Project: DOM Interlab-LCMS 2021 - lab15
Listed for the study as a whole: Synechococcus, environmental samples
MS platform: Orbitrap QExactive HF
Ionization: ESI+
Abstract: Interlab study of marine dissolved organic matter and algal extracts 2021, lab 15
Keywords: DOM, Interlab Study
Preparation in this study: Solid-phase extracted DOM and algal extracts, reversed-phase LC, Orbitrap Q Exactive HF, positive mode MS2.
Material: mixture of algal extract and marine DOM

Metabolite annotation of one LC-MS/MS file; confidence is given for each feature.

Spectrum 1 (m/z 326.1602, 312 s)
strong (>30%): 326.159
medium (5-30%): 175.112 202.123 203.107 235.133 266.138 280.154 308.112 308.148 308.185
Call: Ion C16H24NO6+, likely [M+H]+ of C16H23NO6; structure open.
Assigned peaks: 326.159 = C16H24NO6+ precursor; 280.154 = C15H22NO4+ loss of CH2O2; 266.138 = C14H20NO4+ loss of C2H4O2; 235.133 = C14H19O3+ loss of C2H5NO3; 203.107 = C13H15O2+; 202.123 = C13H16NO+; 175.112 = C12H15O+

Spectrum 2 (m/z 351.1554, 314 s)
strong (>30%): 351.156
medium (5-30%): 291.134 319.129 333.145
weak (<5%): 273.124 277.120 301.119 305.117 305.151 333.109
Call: Ion formula probably C17H23N2O6+.
Assigned peaks: 351.156 = C17H23N2O6+ precursor; 333.145 = C17H21N2O5+ loss of H2O; 319.129 = C16H19N2O5+ loss of CH4O; 305.151 = C16H21N2O4+ loss of CH2O2; 301.119 = C16H17N2O4+ loss of CH6O2; 291.134 = C15H19N2O4+ loss of C2H4O2; 277.120 = C14H17N2O4+ loss of C3H6O2; 273.124 = C15H17N2O3+ loss of C2H6O3

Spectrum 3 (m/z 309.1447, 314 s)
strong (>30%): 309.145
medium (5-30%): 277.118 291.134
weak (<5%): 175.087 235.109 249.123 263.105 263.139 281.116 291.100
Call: The ion is C15H21N2O5+.
Assigned peaks: 309.145 = C15H21N2O5+ precursor; 291.134 = C15H19N2O4+ loss of H2O; 277.118 = C14H17N2O4+ loss of CH4O; 263.139 = C14H19N2O3+ loss of CH2O2; 249.123 = C13H17N2O3+ loss of C2H4O2; 175.087 = C10H11N2O+

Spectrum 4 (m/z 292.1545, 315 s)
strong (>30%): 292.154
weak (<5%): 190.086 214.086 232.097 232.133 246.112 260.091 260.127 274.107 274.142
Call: The ion is C16H22NO4+.
Assigned peaks: 292.154 = C16H22NO4+ precursor; 232.133 = C14H18NO2+ loss of C2H4O2; 232.097 = C13H14NO3+ loss of C3H8O; 214.086 = C13H12NO2+ loss of C3H10O2; 190.086 = C11H12NO2+

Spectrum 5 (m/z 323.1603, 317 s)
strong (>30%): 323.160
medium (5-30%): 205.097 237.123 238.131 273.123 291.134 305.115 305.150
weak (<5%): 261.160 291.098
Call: The ion is C16H23N2O5+.
Assigned peaks: 323.160 = C16H23N2O5+ precursor; 305.150 = C16H21N2O4+ loss of H2O; 291.134 = C15H19N2O4+ loss of CH4O; 273.123 = C15H17N2O3+ loss of CH6O2; 261.160 = C15H21N2O2+ loss of CH2O3; 238.131 = C12H18N2O3+•; 237.123 = C12H17N2O3+ loss of C4H6O2; 205.097 = C11H13N2O2+
